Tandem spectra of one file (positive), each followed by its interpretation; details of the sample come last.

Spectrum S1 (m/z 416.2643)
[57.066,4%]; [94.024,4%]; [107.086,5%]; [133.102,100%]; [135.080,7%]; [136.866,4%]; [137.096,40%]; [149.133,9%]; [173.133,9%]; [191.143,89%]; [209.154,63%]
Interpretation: Best ion formula, uncertain: C21H38NO7+.
Annotated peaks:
- 209.154 = C13H21O2+
- 191.143 = C13H19O+
- 173.133 = C13H17+
- 149.133 = C11H17+
- 137.096 = C9H13O+
- 135.080 = C9H11O+
- 133.102 = C10H13+
- 107.086 = C8H11+

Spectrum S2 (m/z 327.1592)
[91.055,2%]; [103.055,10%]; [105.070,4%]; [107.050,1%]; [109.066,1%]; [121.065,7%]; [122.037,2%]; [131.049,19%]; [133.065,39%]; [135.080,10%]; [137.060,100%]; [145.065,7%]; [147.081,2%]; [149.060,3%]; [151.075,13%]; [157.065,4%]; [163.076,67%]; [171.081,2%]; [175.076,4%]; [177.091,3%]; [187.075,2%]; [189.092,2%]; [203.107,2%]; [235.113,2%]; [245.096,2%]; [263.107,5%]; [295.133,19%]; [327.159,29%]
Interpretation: Ion formula C20H23O4+; adduct and structure open.
Annotated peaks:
- 327.159 = C20H23O4+ precursor
- 295.133 = C19H19O3+ (CH4O lost)
- 263.107 = C18H15O2+ (C2H8O2 lost)
- 163.076 = C10H11O2+
- 151.075 = C9H11O2+
- 145.065 = C10H9O+
- 137.060 = C8H9O2+
- 135.080 = C9H11O+
- 133.065 = C9H9O+
- 131.049 = C9H7O+
- 121.065 = C8H9O+
- 105.070 = C8H9+
- 103.055 = C8H7+

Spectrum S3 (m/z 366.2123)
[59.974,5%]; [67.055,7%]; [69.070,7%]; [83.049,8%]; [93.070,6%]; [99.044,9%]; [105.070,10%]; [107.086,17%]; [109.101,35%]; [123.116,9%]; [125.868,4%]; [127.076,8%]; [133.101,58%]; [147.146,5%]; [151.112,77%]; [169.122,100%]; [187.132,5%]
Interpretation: Ion C16H32NO8+, likely [M+NH4]+ of C16H28O8; structure open.
Annotated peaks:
- 187.132 = C10H19O3+
- 169.122 = C10H17O2+
- 151.112 = C10H15O+
- 133.101 = C10H13+
- 127.076 = C7H11O2+
- 123.116 = C9H15+
- 109.101 = C8H13+
- 107.086 = C8H11+
- 105.070 = C8H9+
- 99.044 = C5H7O2+
- 93.070 = C7H9+
- 83.049 = C5H7O+
- 69.070 = C5H9+
- 67.055 = C5H7+

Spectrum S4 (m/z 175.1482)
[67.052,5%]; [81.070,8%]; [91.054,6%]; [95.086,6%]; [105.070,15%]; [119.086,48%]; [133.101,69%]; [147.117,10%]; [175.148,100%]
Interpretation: Ion formula C13H19+; adduct and structure open.
Annotated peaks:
- 175.148 = C13H19+ precursor
- 147.117 = C11H15+ (C2H4 lost)
- 133.101 = C10H13+ (C3H6 lost)
- 119.086 = C9H11+ (C4H8 lost)
- 105.070 = C8H9+ (C5H10 lost)
- 95.086 = C7H11+ (C6H8 lost)
- 91.054 = C7H7+ (C6H12 lost)
- 81.070 = C6H9+ (C7H10 lost)

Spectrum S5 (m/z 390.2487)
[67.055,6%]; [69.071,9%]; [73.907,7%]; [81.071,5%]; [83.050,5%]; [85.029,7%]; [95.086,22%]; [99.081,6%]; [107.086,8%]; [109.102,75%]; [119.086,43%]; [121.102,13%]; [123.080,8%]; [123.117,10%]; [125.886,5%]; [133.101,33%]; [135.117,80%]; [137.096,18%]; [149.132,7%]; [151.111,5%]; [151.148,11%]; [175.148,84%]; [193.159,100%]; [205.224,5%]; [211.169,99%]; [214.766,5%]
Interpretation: Ion C19H36NO7+, likely [M+NH4]+ of C19H32O7; structure open. Class: Fatty Acyls.
Annotated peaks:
- 211.169 = C13H23O2+
- 193.159 = C13H21O+
- 175.148 = C13H19+
- 151.148 = C11H19+
- 151.111 = C10H15O+
- 137.096 = C9H13O+
- 135.117 = C10H15+
- 133.101 = C10H13+
- 123.117 = C9H15+
- 123.080 = C8H11O+
- 121.102 = C9H13+
- 119.086 = C9H11+
- 109.102 = C8H13+
- 107.086 = C8H11+
- 99.081 = C6H11O+
- 95.086 = C7H11+
- 85.029 = C4H5O2+
- 83.050 = C5H7O+
- 81.071 = C6H9+
- 69.071 = C5H9+
- 67.055 = C5H7+

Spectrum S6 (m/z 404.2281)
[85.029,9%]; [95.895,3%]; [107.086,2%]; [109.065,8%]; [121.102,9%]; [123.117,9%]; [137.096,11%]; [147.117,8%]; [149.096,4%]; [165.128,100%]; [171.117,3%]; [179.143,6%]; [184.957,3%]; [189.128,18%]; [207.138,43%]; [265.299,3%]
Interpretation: Ion C19H34NO8+, likely [M+NH4]+ of C19H30O8; structure open.
Annotated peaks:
- 207.138 = C13H19O2+
- 189.128 = C13H17O+
- 179.143 = C12H19O+
- 165.128 = C11H17O+
- 149.096 = C10H13O+
- 147.117 = C11H15+
- 137.096 = C9H13O+
- 123.117 = C9H15+
- 121.102 = C9H13+
- 109.065 = C7H9O+
- 85.029 = C4H5O2+
Ranked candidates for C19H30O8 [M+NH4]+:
- 7% CC(=O)CCC1=C(C)C(=O)C(OC2OC(CO)C(O)C(O)C2O)CC1(C)C
- 3% CC(=O)C=CC12OC1(C)CC(OC1OC(CO)C(O)C(O)C1O)CC2(C)C
- 90% none of these

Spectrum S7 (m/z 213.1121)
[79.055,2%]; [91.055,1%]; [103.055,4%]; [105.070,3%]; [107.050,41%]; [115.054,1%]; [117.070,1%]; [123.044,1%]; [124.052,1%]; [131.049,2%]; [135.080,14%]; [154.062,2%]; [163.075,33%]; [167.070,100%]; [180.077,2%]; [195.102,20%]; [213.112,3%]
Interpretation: Ion formula C11H17O4+; adduct and structure open.
Annotated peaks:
- 213.112 = C11H17O4+ precursor
- 195.102 = C11H15O3+ (H2O lost)
- 167.070 = C9H11O3+ (C2H6O lost)
- 163.075 = C10H11O2+ (CH6O2 lost)
- 135.080 = C9H11O+ (C2H6O3 lost)
- 107.050 = C7H7O+

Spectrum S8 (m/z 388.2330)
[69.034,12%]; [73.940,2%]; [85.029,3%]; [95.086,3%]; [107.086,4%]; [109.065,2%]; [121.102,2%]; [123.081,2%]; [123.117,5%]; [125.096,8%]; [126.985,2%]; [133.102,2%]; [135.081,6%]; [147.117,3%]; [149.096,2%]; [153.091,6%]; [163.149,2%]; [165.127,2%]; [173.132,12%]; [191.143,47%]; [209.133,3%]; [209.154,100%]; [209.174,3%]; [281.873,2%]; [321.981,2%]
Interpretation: Ion C19H34NO7+, likely [M+NH4]+ of C19H30O7; structure open.
Annotated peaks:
- 209.154 = C13H21O2+
- 191.143 = C13H19O+
- 173.132 = C13H17+
- 153.091 = C9H13O2+
- 135.081 = C9H11O+
- 125.096 = C8H13O+
- 123.117 = C9H15+
- 69.034 = C4H5O+

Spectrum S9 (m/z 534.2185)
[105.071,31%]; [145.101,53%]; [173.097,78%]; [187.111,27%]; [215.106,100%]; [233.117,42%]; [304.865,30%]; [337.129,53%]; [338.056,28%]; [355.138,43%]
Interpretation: Ion C23H36NO13+, likely [M+NH4]+ of C23H32O13; structure open.
Annotated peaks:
- 337.129 = C17H21O7+
- 233.117 = C14H17O3+
- 215.106 = C14H15O2+
- 173.097 = C12H13O+
- 145.101 = C11H13+
- 105.071 = C8H9+

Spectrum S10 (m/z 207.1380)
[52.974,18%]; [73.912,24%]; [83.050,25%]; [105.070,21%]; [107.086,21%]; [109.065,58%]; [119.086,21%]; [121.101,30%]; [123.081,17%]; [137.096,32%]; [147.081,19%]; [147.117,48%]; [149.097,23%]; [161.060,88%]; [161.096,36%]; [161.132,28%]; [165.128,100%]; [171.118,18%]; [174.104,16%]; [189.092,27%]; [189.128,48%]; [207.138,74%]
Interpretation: Ion formula C13H19O2+; adduct and structure open.
Annotated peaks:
- 207.138 = C13H19O2+ precursor
- 189.128 = C13H17O+ (H2O lost)
- 174.104 = C12H14O+•
- 165.128 = C11H17O+ (C2H2O lost)
- 161.096 = C11H13O+ (C2H6O lost)
- 149.097 = C10H13O+ (C3H6O lost)
- 147.117 = C11H15+ (C2H4O2 lost)
- 147.081 = C10H11O+ (C3H8O lost)
- 137.096 = C9H13O+ (C4H6O lost)
- 123.081 = C8H11O+ (C5H8O lost)
- 121.101 = C9H13+ (C4H6O2 lost)
- 119.086 = C9H11+ (C4H8O2 lost)
- 109.065 = C7H9O+ (C6H10O lost)
- 107.086 = C8H11+
- 105.070 = C8H9+
- 83.050 = C5H7O+
Ranked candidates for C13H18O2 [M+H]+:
- 19% 3,5,5-trimethyl-4-[(E)-3-oxobut-1-enyl]cyclohex-3-en-1-one, CC(=O)C=CC1=C(C)CC(=O)CC1(C)C
- 15% 4-Oxo-b-ionone, CC(=O)C=CC1=C(C)C(=O)CCC1(C)C
- 4% CC(=O)CC=C1C(C(C)=O)=CCC1(C)C
- 3% 2,2,4-trimethyl-3-[(E)-3-oxobut-1-enyl]cyclohex-3-en-1-one, CC(=O)C=CC1=C(C)CCC(=O)C1(C)C
- 59% none of these

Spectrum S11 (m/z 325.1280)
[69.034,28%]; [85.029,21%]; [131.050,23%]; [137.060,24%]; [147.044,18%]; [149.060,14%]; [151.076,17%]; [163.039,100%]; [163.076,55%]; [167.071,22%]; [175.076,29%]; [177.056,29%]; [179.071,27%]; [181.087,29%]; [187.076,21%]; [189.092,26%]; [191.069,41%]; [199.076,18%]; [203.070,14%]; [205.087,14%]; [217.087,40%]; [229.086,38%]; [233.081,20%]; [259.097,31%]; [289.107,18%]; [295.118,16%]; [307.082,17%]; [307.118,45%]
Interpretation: Ion formula C16H21O7+; adduct and structure open.
Annotated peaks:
- 307.118 = C16H19O6+ (H2O lost)
- 295.118 = C15H19O6+ (CH2O lost)
- 289.107 = C16H17O5+ (2 H2O lost)
- 259.097 = C15H15O4+ (CH6O3 lost)
- 233.081 = C13H13O4+ (C3H8O3 lost)
- 229.086 = C14H13O3+ (C2H8O4 lost)
- 217.087 = C13H13O3+
- 205.087 = C12H13O3+
- 203.070 = C12H11O3+
- 199.076 = C13H11O2+
- 189.092 = C12H13O2+
- 187.076 = C12H11O2+
- 181.087 = C10H13O3+
- 179.071 = C10H11O3+
- 177.056 = C10H9O3+
- 175.076 = C11H11O2+
- 167.071 = C9H11O3+
- 163.076 = C10H11O2+
- 163.039 = C9H7O3+
- 151.076 = C9H11O2+
- 149.060 = C9H9O2+
- 147.044 = C9H7O2+
- 137.060 = C8H9O2+
- 131.050 = C9H7O+
- 85.029 = C4H5O2+
- 69.034 = C4H5O+

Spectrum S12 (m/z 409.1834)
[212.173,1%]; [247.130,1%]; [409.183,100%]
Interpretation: Ion C19H30NaO8+, likely [M+Na]+ of C19H30O8; structure open. This ion alone may not settle the call.
Annotated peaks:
- 409.183 = C19H30NaO8+ precursor
- 247.130 = C13H20NaO3+

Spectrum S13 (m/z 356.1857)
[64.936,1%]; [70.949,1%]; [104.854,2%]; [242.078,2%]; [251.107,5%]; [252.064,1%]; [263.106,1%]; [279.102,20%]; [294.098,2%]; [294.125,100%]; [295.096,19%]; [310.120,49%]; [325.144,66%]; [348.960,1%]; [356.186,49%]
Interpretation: C21H25NO4, seen as [M+H]+. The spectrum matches Glaucine, COc1cc2c(cc1OC)-c1c(OC)c(OC)cc3c1C(C2)N(C)CC3 (MSI level 2). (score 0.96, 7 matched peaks).
Annotated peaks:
- 356.186 = C21H26NO4+ precursor
- 325.144 = C20H21O4+ (CH5N lost)
- 310.120 = C19H18O4+•
- 294.125 = C19H18O3+•
- 279.102 = C18H15O3+ (C3H11NO lost)
- 251.107 = C17H15O2+

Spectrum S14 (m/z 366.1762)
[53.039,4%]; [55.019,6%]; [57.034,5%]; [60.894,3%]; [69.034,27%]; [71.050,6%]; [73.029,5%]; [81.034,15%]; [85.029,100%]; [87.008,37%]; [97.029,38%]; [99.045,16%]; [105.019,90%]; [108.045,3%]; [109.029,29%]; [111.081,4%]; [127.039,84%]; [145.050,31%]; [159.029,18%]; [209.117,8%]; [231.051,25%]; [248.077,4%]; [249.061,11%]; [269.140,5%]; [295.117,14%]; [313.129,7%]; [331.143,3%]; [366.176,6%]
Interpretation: Ion C15H28NO9+, likely [M+NH4]+ of C15H24O9; structure open.
Annotated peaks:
- 366.176 = C15H28NO9+ precursor
- 313.129 = C15H21O7+ (2 H2O + NH3 lost)
- 295.117 = C15H19O6+ (H9NO3 lost)
- 269.140 = C14H21O5+ (CH7NO4 lost)
- 249.061 = C9H13O8+
- 248.077 = C9H14NO7+
- 209.117 = C12H17O3+
- 159.029 = C6H7O5+
- 145.050 = C6H9O4+
- 127.039 = C6H7O3+
- 109.029 = C6H5O2+
- 105.019 = C3H5O4+
- 99.045 = C5H7O2+
- 97.029 = C5H5O2+
- 87.008 = C3H3O3+
- 85.029 = C4H5O2+
- 81.034 = C5H5O+
- 73.029 = C3H5O2+
- 71.050 = C4H7O+
- 69.034 = C4H5O+
- 57.034 = C3H5O+
- 55.019 = C3H3O+
Ranked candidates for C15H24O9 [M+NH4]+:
- 43% CCC=CCCOC1OC(COC(=O)CC(=O)O)C(O)C(O)C1O
- 57% none of these

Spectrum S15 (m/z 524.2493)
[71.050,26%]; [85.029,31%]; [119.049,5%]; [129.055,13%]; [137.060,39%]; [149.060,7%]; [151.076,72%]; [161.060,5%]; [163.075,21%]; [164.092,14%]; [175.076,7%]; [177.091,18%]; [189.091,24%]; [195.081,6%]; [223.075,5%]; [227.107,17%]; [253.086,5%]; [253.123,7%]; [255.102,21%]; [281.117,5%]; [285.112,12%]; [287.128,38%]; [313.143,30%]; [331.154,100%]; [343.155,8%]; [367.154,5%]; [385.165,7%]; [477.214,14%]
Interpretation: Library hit: Icariside E4; C26H34O10; [M+NH4]+; COc1cc(C2Oc3c(OC)cc(CCCO)cc3C2CO)ccc1OC1OC(C)C(O)C(O)C1O. Isomers are not excluded.
Annotated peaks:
- 477.214 = C25H33O9+ (CH5NO lost)
- 343.155 = C20H23O5+
- 331.154 = C19H23O5+
- 313.143 = C19H21O4+
- 287.128 = C17H19O4+
- 285.112 = C17H17O4+
- 255.102 = C16H15O3+
- 253.123 = C17H17O2+
- 253.086 = C16H13O3+
- 227.107 = C15H15O2+
- 223.075 = C15H11O2+
- 195.081 = C14H11O+
- 189.091 = C12H13O2+
- 177.091 = C11H13O2+
- 175.076 = C11H11O2+
- 164.092 = C6H14NO4+
- 163.075 = C10H11O2+
- 161.060 = C10H9O2+
- 151.076 = C9H11O2+
- 149.060 = C9H9O2+
- 137.060 = C8H9O2+
- 129.055 = C6H9O3+
- 119.049 = C8H7O+
- 85.029 = C4H5O2+
- 71.050 = C4H7O+

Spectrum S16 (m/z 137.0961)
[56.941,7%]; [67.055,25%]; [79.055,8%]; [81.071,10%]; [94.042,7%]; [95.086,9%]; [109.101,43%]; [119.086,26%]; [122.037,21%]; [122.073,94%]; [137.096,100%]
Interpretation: Ion formula C9H13O+; adduct and structure open. Possibly formed in the source.
Annotated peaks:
- 137.096 = C9H13O+ precursor
- 122.073 = C8H10O+•
- 119.086 = C9H11+ (H2O lost)
- 109.101 = C8H13+ (CO lost)
- 95.086 = C7H11+ (C2H2O lost)
- 81.071 = C6H9+ (C3H4O lost)
- 79.055 = C6H7+ (C3H6O lost)
- 67.055 = C5H7+ (C4H6O lost)

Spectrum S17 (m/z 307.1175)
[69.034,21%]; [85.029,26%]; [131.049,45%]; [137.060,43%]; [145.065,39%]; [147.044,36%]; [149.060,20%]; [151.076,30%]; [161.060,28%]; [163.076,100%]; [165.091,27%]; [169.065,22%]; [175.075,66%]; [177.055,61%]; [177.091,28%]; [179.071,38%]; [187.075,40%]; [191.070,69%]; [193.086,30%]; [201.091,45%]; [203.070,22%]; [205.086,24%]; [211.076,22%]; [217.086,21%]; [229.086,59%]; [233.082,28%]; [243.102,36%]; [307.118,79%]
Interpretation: Ion formula C16H19O6+; adduct and structure open. Co-elutes with S11, which gives this ion as a fragment: possibly formed in the source.
Annotated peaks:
- 307.118 = C16H19O6+ precursor
- 243.102 = C15H15O3+ (CH2O2 + H2O lost)
- 233.082 = C13H13O4+ (C3H6O2 lost)
- 229.086 = C14H13O3+ (C2H6O3 lost)
- 217.086 = C13H13O3+ (C3H6O3 lost)
- 211.076 = C14H11O2+ (C2H8O4 lost)
- 205.086 = C12H13O3+
- 203.070 = C12H11O3+
- 201.091 = C13H13O2+
- 193.086 = C11H13O3+
- 191.070 = C11H11O3+
- 187.075 = C12H11O2+
- 179.071 = C10H11O3+
- 177.091 = C11H13O2+
- 177.055 = C10H9O3+
- 175.075 = C11H11O2+
- 169.065 = C12H9O+
- 165.091 = C10H13O2+
- 163.076 = C10H11O2+
- 161.060 = C10H9O2+
- 151.076 = C9H11O2+
- 149.060 = C9H9O2+
- 147.044 = C9H7O2+
- 145.065 = C10H9O+
- 137.060 = C8H9O2+
- 131.049 = C9H7O+
- 85.029 = C4H5O2+
- 69.034 = C4H5O+

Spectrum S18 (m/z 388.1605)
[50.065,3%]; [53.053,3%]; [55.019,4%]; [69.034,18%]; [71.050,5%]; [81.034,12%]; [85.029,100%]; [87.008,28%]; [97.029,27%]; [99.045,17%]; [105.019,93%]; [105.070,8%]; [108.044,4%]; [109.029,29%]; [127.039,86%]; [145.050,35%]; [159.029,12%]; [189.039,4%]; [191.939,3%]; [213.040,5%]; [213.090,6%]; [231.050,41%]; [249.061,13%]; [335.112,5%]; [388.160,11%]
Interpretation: Ion C17H26NO9+, likely [M+NH4]+ of C17H22O9; structure open.
Annotated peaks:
- 388.160 = C17H26NO9+ precursor
- 249.061 = C9H13O8+
- 231.050 = C9H11O7+
- 213.040 = C9H9O6+
- 159.029 = C6H7O5+
- 145.050 = C6H9O4+
- 127.039 = C6H7O3+
- 109.029 = C6H5O2+
- 105.070 = C8H9+
- 105.019 = C3H5O4+
- 99.045 = C5H7O2+
- 97.029 = C5H5O2+
- 87.008 = C3H3O3+
- 85.029 = C4H5O2+
- 81.034 = C5H5O+
- 71.050 = C4H7O+
- 69.034 = C4H5O+
- 55.019 = C3H3O+
Ranked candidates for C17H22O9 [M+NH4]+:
- 15% O=C(O)CC(=O)OCC1OC(OCCc2ccccc2)C(O)C(O)C1O (in silico)
- 85% none of these

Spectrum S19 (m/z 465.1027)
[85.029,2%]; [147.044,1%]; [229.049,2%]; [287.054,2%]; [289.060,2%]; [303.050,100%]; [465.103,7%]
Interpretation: Ion formula C21H21O12+; adduct and structure open.
Annotated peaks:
- 465.103 = C21H21O12+ precursor
- 303.050 = C15H11O7+

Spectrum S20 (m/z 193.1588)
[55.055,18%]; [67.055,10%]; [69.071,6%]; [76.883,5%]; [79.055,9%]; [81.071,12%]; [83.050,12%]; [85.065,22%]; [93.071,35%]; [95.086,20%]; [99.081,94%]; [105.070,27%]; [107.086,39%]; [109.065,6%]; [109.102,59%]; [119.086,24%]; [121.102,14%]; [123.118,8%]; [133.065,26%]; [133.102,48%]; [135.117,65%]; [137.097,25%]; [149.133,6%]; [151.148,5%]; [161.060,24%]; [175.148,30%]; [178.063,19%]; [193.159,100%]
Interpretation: Ion formula C13H21O+; adduct and structure open.
Annotated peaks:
- 193.159 = C13H21O+ precursor
- 175.148 = C13H19+ (H2O lost)
- 151.148 = C11H19+ (C2H2O lost)
- 149.133 = C11H17+ (C2H4O lost)
- 137.097 = C9H13O+ (C4H8 lost)
- 135.117 = C10H15+ (C3H6O lost)
- 133.102 = C10H13+ (C3H8O lost)
- 123.118 = C9H15+ (C4H6O lost)
- 121.102 = C9H13+ (C4H8O lost)
- 119.086 = C9H11+ (C4H10O lost)
- 109.102 = C8H13+ (C5H8O lost)
- 109.065 = C7H9O+ (C6H12 lost)
- 107.086 = C8H11+ (C5H10O lost)
- 105.070 = C8H9+ (C5H12O lost)
- 99.081 = C6H11O+ (C7H10 lost)
- 95.086 = C7H11+ (C6H10O lost)
- 93.071 = C7H9+
- 85.065 = C5H9O+
- 83.050 = C5H7O+
- 81.071 = C6H9+
- 79.055 = C6H7+
- 69.071 = C5H9+
- 67.055 = C5H7+
- 55.055 = C4H7+

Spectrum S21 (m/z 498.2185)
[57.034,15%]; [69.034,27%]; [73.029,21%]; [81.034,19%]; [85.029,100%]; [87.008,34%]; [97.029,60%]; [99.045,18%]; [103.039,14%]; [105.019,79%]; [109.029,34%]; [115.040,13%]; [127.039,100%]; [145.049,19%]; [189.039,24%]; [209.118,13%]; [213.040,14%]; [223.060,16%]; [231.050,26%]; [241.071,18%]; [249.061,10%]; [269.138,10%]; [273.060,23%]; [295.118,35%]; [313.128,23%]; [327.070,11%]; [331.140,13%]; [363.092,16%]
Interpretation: Ion C20H36NO13+, likely [M+NH4]+ of C20H32O13; structure open.
Annotated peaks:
- 331.140 = C15H23O8+
- 269.138 = C14H21O5+
- 249.061 = C9H13O8+
- 241.071 = C11H13O6+
- 231.050 = C9H11O7+
- 223.060 = C11H11O5+
- 213.040 = C9H9O6+
- 209.118 = C12H17O3+
- 189.039 = C7H9O6+
- 145.049 = C6H9O4+
- 127.039 = C6H7O3+
- 115.040 = C5H7O3+
- 109.029 = C6H5O2+
- 105.019 = C3H5O4+
- 103.039 = C4H7O3+
- 99.045 = C5H7O2+
- 97.029 = C5H5O2+
- 87.008 = C3H3O3+
- 85.029 = C4H5O2+
- 81.034 = C5H5O+
- 73.029 = C3H5O2+
- 69.034 = C4H5O+
- 57.034 = C3H5O+

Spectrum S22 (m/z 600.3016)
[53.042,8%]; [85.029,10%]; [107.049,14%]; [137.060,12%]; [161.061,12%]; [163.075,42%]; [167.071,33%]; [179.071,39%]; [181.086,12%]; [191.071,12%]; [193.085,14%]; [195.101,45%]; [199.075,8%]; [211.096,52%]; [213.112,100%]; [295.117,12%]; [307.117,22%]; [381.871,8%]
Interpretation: Ion C29H46NO12+, likely [M+NH4]+ of C29H42O12; structure open.
Annotated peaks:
- 213.112 = C11H17O4+
- 211.096 = C11H15O4+
- 199.075 = C13H11O2+
- 195.101 = C11H15O3+
- 191.071 = C11H11O3+
- 181.086 = C10H13O3+
- 179.071 = C10H11O3+
- 167.071 = C9H11O3+
- 163.075 = C10H11O2+
- 161.061 = C10H9O2+
- 137.060 = C8H9O2+
- 107.049 = C7H7O+
- 85.029 = C4H5O2+
